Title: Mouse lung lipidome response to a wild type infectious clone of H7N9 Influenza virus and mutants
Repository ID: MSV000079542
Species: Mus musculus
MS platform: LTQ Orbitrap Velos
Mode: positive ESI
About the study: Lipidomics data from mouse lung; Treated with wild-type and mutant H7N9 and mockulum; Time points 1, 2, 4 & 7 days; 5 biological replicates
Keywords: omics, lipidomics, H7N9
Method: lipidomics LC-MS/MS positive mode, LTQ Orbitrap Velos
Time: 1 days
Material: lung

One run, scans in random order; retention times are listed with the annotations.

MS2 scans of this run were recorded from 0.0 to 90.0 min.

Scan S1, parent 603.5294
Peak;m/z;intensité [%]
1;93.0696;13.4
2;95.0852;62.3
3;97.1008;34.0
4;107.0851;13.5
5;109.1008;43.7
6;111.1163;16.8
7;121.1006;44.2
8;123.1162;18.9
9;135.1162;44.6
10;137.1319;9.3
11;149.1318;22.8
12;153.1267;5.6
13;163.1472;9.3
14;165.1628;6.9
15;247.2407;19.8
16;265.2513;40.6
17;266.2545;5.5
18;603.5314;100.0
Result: Ion formula C39H71O4+; adduct and structure open. (p = 1.00). RT = 70.79 min.
Peak formulas, by exact mass: 93.0696 = C7H9+; 95.0852 = C7H11+; 97.1008 = C7H13+; 107.0851 = C8H11+; 109.1008 = C8H13+; 111.1163 = C8H15+; 121.1006 = C9H13+; 123.1162 = C9H15+; 135.1162 = C10H15+; 137.1319 = C10H17+; 149.1318 = C11H17+; 153.1267 = C10H17O+; 163.1472 = C12H19+; 165.1628 = C12H21+; 247.2407 = C18H31+; 265.2513 = C18H33O+; 603.5314 = precursor

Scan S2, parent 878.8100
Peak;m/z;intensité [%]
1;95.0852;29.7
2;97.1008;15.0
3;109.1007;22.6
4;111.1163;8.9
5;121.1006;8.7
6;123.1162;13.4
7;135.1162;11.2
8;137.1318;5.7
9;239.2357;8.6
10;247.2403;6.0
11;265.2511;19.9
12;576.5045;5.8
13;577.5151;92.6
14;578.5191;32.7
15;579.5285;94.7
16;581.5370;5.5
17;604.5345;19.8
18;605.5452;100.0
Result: triacylglycerol; TG 52:1; C55H104O6; [M+NH4]+. RT = 71.19 min.
Peak formulas, by exact mass: 95.0852 = C7H11+; 97.1008 = C7H13+; 109.1007 = C8H13+; 111.1163 = C8H15+; 121.1006 = C9H13+; 123.1162 = C9H15+; 135.1162 = C10H15+; 137.1318 = C10H17+; 239.2357 = C16H31O+; 247.2403 = C18H31+; 265.2511 = C18H33O+; 577.5151 = C37H69O4+; 605.5452 = C39H73O4+

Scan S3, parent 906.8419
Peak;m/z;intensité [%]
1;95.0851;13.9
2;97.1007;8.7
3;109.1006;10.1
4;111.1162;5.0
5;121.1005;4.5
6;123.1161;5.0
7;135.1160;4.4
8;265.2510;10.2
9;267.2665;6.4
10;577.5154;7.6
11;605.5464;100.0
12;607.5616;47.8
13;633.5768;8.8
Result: Level 3: TG 54:1 | C57H108O6 | [M+NH4]+. RT = 72.36 min.
Peak formulas, by exact mass: 95.0851 = C7H11+; 97.1007 = C7H13+; 109.1006 = C8H13+; 111.1162 = C8H15+; 121.1005 = C9H13+; 123.1161 = C9H15+; 135.1160 = C10H15+; 265.2510 = C18H33O+; 267.2665 = C18H35O+; 577.5154 = C37H69O4+; 605.5464 = C39H73O4+; 607.5616 = C39H75O4+; 633.5768 = C41H77O4+

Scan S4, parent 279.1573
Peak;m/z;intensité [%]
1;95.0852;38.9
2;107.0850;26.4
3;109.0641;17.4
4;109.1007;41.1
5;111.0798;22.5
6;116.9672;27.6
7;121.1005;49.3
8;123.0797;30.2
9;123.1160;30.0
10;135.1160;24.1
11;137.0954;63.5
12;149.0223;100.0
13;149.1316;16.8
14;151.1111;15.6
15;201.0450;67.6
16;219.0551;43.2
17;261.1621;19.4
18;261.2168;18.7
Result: Ion formula C16H23O4+; adduct and structure open. (p = 1.00). RT = 77.17 min.
Ranked candidates for C16H22O4 [M+H]+: 0.12 Dibutyl phthalate, CCCCOC(=O)c1ccccc1C(=O)OCCCC; 0.88 other
Peak formulas, by exact mass: 95.0852 = C7H11+ loss of C9H12O4; 107.0850 = C8H11+ loss of C8H12O4; 109.0641 = C7H9O+ loss of C9H14O3; 109.1007 = C8H13+ loss of C8H10O4; 111.0798 = C7H11O+ loss of C9H12O3; 121.1005 = C9H13+ loss of C7H10O4; 123.0797 = C8H11O+ loss of C8H12O3; 123.1160 = C9H15+ loss of C7H8O4; 135.1160 = C10H15+ loss of C6H8O4; 137.0954 = C9H13O+ loss of C7H10O3; 149.0223 = C8H5O3+ loss of C8H18O; 149.1316 = C11H17+ loss of C5H6O4; 151.1111 = C10H15O+ loss of C6H8O3

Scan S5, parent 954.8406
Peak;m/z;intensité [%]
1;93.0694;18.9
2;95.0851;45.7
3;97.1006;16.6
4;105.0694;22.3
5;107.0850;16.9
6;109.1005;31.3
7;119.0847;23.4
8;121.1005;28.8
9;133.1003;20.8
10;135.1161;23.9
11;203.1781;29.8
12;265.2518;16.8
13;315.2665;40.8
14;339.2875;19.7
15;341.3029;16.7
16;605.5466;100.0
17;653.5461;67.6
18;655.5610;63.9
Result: Level 3: TG 58:5 | C61H108O6 | [M+NH4]+. RT = 71.24 min.
Peak formulas, by exact mass: 93.0694 = C7H9+; 95.0851 = C7H11+; 97.1006 = C7H13+; 105.0694 = C8H9+; 107.0850 = C8H11+; 109.1005 = C8H13+; 119.0847 = C9H11+; 121.1005 = C9H13+; 133.1003 = C10H13+; 135.1161 = C10H15+; 203.1781 = C15H23+; 265.2518 = C18H33O+; 315.2665 = C22H35O+; 339.2875 = C21H39O3+; 341.3029 = C21H41O3+; 605.5466 = C39H73O4+; 653.5461 = C43H73O4+; 655.5610 = C43H75O4+

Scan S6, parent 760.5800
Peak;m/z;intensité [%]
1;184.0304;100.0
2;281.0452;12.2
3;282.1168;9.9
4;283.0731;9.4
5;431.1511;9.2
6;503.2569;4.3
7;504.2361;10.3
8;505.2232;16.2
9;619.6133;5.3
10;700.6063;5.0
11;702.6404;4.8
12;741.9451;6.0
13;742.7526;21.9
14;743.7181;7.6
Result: Ion formula C42H83NO8P+; adduct and structure open. Class: Glycerophospholipids. (p = 0.98). RT = 81.88 min

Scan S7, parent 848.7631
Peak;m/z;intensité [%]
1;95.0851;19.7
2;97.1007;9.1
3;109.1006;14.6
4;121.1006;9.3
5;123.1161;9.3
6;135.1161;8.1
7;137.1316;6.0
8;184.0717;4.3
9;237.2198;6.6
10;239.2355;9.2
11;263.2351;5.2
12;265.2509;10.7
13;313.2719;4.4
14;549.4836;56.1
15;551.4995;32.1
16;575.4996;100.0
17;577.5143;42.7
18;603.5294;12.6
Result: Level 3: TG 50:2 | C53H98O6 | [M+NH4]+. RT = 74.53 min.
Peak formulas, by exact mass: 95.0851 = C7H11+; 97.1007 = C7H13+; 109.1006 = C8H13+; 121.1006 = C9H13+; 123.1161 = C9H15+; 135.1161 = C10H15+; 137.1316 = C10H17+; 237.2198 = C16H29O+; 239.2355 = C16H31O+; 263.2351 = C18H31O+; 265.2509 = C18H33O+; 313.2719 = C19H37O3+; 549.4836 = C35H65O4+; 551.4995 = C35H67O4+; 575.4996 = C37H67O4+; 577.5143 = C37H69O4+; 603.5294 = C39H71O4+

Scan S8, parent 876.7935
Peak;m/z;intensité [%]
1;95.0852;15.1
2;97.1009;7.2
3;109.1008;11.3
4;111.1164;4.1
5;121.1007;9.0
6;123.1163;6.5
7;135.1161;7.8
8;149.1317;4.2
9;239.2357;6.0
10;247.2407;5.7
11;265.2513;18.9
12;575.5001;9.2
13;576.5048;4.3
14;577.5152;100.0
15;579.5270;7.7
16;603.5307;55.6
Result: Lipid: TG 52:2 (C55H102O6, [M+NH4]+). RT = 73.42 min.
Peak formulas, by exact mass: 95.0852 = C7H11+; 97.1009 = C7H13+; 109.1008 = C8H13+; 111.1164 = C8H15+; 121.1007 = C9H13+; 123.1163 = C9H15+; 135.1161 = C10H15+; 149.1317 = C11H17+; 239.2357 = C16H31O+; 247.2407 = C18H31+; 265.2513 = C18H33O+; 575.5001 = C37H67O4+; 577.5152 = C37H69O4+; 603.5307 = C39H71O4+

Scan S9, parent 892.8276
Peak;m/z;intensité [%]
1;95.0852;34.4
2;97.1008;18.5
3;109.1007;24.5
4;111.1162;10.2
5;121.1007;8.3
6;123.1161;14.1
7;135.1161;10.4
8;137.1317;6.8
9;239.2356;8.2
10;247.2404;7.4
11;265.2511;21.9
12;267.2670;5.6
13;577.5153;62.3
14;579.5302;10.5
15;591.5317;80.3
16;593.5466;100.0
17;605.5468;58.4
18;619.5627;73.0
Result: triacylglycerol; TG 53:1; C56H106O6; [M+NH4]+. RT = 71.84 min.
Peak formulas, by exact mass: 95.0852 = C7H11+; 97.1008 = C7H13+; 109.1007 = C8H13+; 111.1162 = C8H15+; 121.1007 = C9H13+; 123.1161 = C9H15+; 135.1161 = C10H15+; 137.1317 = C10H17+; 239.2356 = C16H31O+; 247.2404 = C18H31+; 265.2511 = C18H33O+; 267.2670 = C18H35O+; 577.5153 = C37H69O4+; 579.5302 = C37H71O4+; 591.5317 = C38H71O4+; 593.5466 = C38H73O4+; 605.5468 = C39H73O4+; 619.5627 = C40H75O4+

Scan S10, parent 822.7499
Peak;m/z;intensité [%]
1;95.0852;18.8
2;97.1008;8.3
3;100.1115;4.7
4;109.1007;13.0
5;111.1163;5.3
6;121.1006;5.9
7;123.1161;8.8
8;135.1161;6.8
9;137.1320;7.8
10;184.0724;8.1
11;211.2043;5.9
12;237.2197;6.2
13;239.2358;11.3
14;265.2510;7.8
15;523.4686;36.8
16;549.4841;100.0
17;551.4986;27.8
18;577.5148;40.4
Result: triacylglycerol; TG 48:1; C51H96O6; [M+NH4]+. RT = 73.59 min.
Peak formulas, by exact mass: 95.0852 = C7H11+; 97.1008 = C7H13+; 100.1115 = C6H14N+; 109.1007 = C8H13+; 111.1163 = C8H15+; 121.1006 = C9H13+; 123.1161 = C9H15+; 135.1161 = C10H15+; 137.1320 = C10H17+; 211.2043 = C14H27O+; 237.2197 = C16H29O+; 239.2358 = C16H31O+; 265.2510 = C18H33O+; 523.4686 = C33H63O4+; 549.4841 = C35H65O4+; 551.4986 = C35H67O4+; 577.5148 = C37H69O4+

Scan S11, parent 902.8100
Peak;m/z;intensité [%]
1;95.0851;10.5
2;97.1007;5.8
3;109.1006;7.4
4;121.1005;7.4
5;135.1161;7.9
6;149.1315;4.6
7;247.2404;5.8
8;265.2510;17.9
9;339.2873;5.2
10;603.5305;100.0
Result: [M+NH4]+ of TG 54:3, C57H104O6 (rule-based lipid annotation). RT = 70.52 min.
Peak formulas, by exact mass: 95.0851 = C7H11+; 97.1007 = C7H13+; 109.1006 = C8H13+; 121.1005 = C9H13+; 135.1161 = C10H15+; 149.1315 = C11H17+; 247.2404 = C18H31+; 265.2510 = C18H33O+; 339.2873 = C21H39O3+; 603.5305 = C39H71O4+
